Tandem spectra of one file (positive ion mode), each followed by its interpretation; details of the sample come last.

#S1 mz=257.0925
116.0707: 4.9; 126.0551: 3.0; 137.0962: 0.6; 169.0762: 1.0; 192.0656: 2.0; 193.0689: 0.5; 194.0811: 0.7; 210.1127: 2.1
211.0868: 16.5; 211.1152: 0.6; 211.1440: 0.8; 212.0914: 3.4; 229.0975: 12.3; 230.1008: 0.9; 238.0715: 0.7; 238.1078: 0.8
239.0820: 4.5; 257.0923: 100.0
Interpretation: Likely formula C14H12N2O3 ([M+H]+, ion C14H13N2O3+). Confidence 0.93. Elutes at 2.6 min.
Ranked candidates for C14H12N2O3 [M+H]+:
  dichotomine A, CC(O)c1nc(C(=O)O)cc2c1[nH]c1ccccc12: 27%
  none of these: 73%
Peaks:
  169.0762 = C11H9N2+ loss of C3H4O3
  192.0656 = C10H10NO3+ loss of C4H3N
  211.0868 = C13H11N2O+ loss of CH2O2
  229.0975 = C13H13N2O2+ loss of CO
  239.0820 = C14H11N2O2+ loss of H2O
  257.0923 = C14H13N2O3+ (precursor)

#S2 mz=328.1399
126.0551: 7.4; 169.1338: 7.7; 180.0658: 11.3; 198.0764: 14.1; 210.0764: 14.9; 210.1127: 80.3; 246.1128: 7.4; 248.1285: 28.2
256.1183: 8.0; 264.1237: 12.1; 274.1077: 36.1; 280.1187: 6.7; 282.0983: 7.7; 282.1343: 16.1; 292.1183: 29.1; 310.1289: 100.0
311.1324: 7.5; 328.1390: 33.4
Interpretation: Likely formula C15H21NO7 ([M+H]+, ion C15H22NO7+). Confidence 0.88. Elutes at 2.6 min.
Peaks:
  180.0658 = C9H10NO3+
  198.0764 = C9H12NO4+
  210.0764 = C10H12NO4+
  210.1127 = C11H16NO3+
  246.1128 = C14H16NO3+ loss of CH6O4
  248.1285 = C14H18NO3+ loss of CH4O4
  256.1183 = C12H18NO5+ loss of C3H4O2
  264.1237 = C14H18NO4+ loss of CH2O2 + H2O
  274.1077 = C15H16NO4+ loss of 3 H2O
  280.1187 = C14H18NO5+ loss of CH4O2
  282.0983 = C13H16NO6+ loss of C2H6O
  282.1343 = C14H20NO5+ loss of CH2O2
  292.1183 = C15H18NO5+ loss of 2 H2O
  310.1289 = C15H20NO6+ loss of H2O
  328.1390 = C15H22NO7+ (precursor)

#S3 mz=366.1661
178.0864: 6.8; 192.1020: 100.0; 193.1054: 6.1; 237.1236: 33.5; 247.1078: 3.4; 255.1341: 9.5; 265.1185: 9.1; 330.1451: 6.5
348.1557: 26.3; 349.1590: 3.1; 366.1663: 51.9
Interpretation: Ion formula probably C17H24N3O6+. Likely class: Carboxylic acids and derivatives. Confidence 0.80. Elutes at 2.6 min.
Peaks:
  178.0864 = C10H12NO2+
  192.1020 = C11H14NO2+
  237.1236 = C12H17N2O3+
  255.1341 = C12H19N2O4+
  265.1185 = C13H17N2O4+
  330.1451 = C17H20N3O4+ loss of 2 H2O
  348.1557 = C17H22N3O5+ loss of H2O
  366.1663 = C17H24N3O6+ (precursor)

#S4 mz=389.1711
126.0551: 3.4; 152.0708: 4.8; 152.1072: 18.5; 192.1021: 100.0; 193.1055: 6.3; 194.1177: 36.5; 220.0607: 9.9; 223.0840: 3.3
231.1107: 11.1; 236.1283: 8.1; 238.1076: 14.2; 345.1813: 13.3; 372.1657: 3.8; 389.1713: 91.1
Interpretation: Ion formula probably C20H25N2O6+. Confidence 0.81. Elutes at 2.7 min.
Peaks:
  152.0708 = C8H10NO2+
  152.1072 = C9H14NO+
  192.1021 = C11H14NO2+
  194.1177 = C11H16NO2+
  220.0607 = C11H10NO4+
  236.1283 = C13H18NO3+
  238.1076 = C12H16NO4+
  345.1813 = C19H25N2O4+ loss of CO2
  389.1713 = C20H25N2O6+ (precursor)

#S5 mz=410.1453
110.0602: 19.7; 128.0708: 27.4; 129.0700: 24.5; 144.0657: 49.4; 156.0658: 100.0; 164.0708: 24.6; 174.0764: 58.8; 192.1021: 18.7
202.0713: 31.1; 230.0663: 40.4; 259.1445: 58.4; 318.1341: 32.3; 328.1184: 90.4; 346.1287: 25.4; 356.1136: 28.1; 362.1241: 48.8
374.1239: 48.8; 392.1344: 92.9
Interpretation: The ion is C19H24NO9+. Confidence 1.00. Elutes at 2.7 min.
Peaks:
  110.0602 = C6H8NO+
  128.0708 = C6H10NO2+
  129.0700 = C10H9+
  144.0657 = C6H10NO3+
  156.0658 = C7H10NO3+
  164.0708 = C9H10NO2+
  174.0764 = C7H12NO4+
  192.1021 = C11H14NO2+
  202.0713 = C8H12NO5+
  230.0663 = C9H12NO6+
  318.1341 = C17H20NO5+ loss of C2H4O4
  328.1184 = C18H18NO5+ loss of CH6O4
  346.1287 = C18H20NO6+ loss of CH2O2 + H2O
  356.1136 = C19H18NO6+ loss of 3 H2O
  362.1241 = C18H20NO7+ loss of CH4O2
  374.1239 = C19H20NO7+ loss of 2 H2O
  392.1344 = C19H22NO8+ loss of H2O

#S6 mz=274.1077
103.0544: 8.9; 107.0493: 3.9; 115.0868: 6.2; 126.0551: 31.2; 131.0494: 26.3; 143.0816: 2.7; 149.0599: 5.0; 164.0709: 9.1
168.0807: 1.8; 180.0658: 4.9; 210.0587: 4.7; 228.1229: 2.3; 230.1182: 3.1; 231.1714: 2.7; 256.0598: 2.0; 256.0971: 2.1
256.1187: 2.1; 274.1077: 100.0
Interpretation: The ion is C15H16NO4+. Confidence 0.90. Elutes at 2.7 min.
Peaks:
  103.0544 = C8H7+
  107.0493 = C7H7O+
  131.0494 = C9H7O+
  149.0599 = C9H9O2+
  164.0709 = C9H10NO2+
  168.0807 = C12H10N+
  180.0658 = C9H10NO3+ loss of C6H6O
  230.1182 = C14H16NO2+ loss of CO2
  256.0971 = C15H14NO3+ loss of H2O
  274.1077 = C15H16NO4+ (precursor)

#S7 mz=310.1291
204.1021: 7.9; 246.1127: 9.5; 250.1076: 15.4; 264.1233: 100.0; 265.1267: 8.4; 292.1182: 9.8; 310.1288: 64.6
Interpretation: The ion is C15H20NO6+. Likely class: Carboxylic acids and derivatives. Confidence 0.98. Elutes at 2.7 min.
Peaks:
  204.1021 = C12H14NO2+
  246.1127 = C14H16NO3+ loss of CH2O2 + H2O
  250.1076 = C13H16NO4+ loss of C2H4O2
  264.1233 = C14H18NO4+ loss of CH2O2
  292.1182 = C15H18NO5+ loss of H2O
  310.1288 = C15H20NO6+ (precursor)

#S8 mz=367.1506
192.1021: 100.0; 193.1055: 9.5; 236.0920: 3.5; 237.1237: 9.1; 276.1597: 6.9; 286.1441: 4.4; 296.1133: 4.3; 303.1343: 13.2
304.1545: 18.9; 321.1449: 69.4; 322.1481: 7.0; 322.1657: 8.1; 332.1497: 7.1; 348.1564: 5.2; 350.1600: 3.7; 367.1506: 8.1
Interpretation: Likely formula C17H22N2O7 ([M+H]+, ion C17H23N2O7+). Confidence 0.97. Elutes at 2.7 min.
Peaks:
  192.1021 = C11H14NO2+
  237.1237 = C12H17N2O3+
  276.1597 = C16H22NO3+ loss of CHNO4
  296.1133 = C14H18NO6+ loss of C3H5NO
  303.1343 = C16H19N2O4+ loss of CH2O2 + H2O
  321.1449 = C16H21N2O5+ loss of CH2O2
  367.1506 = C17H23N2O7+ (precursor)

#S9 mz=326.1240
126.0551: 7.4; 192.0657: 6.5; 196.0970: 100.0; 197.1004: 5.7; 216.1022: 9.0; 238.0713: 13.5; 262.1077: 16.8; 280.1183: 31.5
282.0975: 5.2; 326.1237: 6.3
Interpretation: The ion is C15H20NO7+. Confidence 0.93. Elutes at 2.7 min.
Peaks:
  192.0657 = C10H10NO3+
  196.0970 = C10H14NO3+
  216.1022 = C13H14NO2+
  238.0713 = C11H12NO5+ loss of C4H8O2
  262.1077 = C14H16NO4+ loss of CH2O2 + H2O
  280.1183 = C14H18NO5+ loss of CH2O2
  282.0975 = C13H16NO6+ loss of C2H4O
  326.1237 = C15H20NO7+ (precursor)

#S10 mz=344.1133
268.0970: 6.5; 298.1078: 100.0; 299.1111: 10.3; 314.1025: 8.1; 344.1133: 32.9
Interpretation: The ion is C18H18NO6+. Confidence 0.92. Elutes at 2.7 min.
Peaks:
  268.0970 = C16H14NO3+ loss of C2H4O3
  298.1078 = C17H16NO4+ loss of CH2O2
  314.1025 = C17H16NO5+ loss of CH2O
  344.1133 = C18H18NO6+ (precursor)

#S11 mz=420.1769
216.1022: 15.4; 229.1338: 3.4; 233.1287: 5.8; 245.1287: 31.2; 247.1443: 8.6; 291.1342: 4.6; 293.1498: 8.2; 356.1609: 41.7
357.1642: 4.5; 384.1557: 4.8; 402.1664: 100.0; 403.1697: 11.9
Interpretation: Likely formula C20H25N3O7 ([M+H]+, ion C20H26N3O7+). Confidence 0.94. Elutes at 2.7 min.
Peaks:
  216.1022 = C13H14NO2+
  233.1287 = C13H17N2O2+
  245.1287 = C14H17N2O2+
  247.1443 = C14H19N2O2+
  291.1342 = C15H19N2O4+
  293.1498 = C15H21N2O4+
  356.1609 = C19H22N3O4+ loss of CH2O2 + H2O
  384.1557 = C20H22N3O5+ loss of 2 H2O
  402.1664 = C20H24N3O6+ loss of H2O

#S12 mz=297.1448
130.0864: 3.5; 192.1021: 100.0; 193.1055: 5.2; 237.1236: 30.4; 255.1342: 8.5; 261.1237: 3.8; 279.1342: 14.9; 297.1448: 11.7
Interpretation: Likely formula C14H20N2O5 ([M+H]+, ion C14H21N2O5+). Confidence 0.99. Elutes at 2.7 min.
Ranked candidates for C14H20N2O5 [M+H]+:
  CC(=O)NC(CCCCNCC(=O)c1ccco1)C(=O)O (in silico): 17%
  none of these: 83%
Peaks:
  192.1021 = C11H14NO2+
  237.1236 = C12H17N2O3+ loss of C2H4O2
  255.1342 = C12H19N2O4+ loss of C2H2O
  279.1342 = C14H19N2O4+ loss of H2O
  297.1448 = C14H21N2O5+ (precursor)

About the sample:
Organism or sample type: Herbiconiux sp. YR403
MS platform: Q Exactive
Study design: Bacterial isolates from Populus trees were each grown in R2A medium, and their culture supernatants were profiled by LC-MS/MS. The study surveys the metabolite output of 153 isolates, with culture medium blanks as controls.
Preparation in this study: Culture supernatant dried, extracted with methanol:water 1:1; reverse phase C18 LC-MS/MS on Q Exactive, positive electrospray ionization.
Sample: strain: Herbiconiux sp. YR403; method: C18 reverse phase, positive mode, Q Exactive; material: culture supernatant; extract: methanol-water (1:1); medium: R2A
Dataset: Populus trees 153 microbial isolates
MassIVE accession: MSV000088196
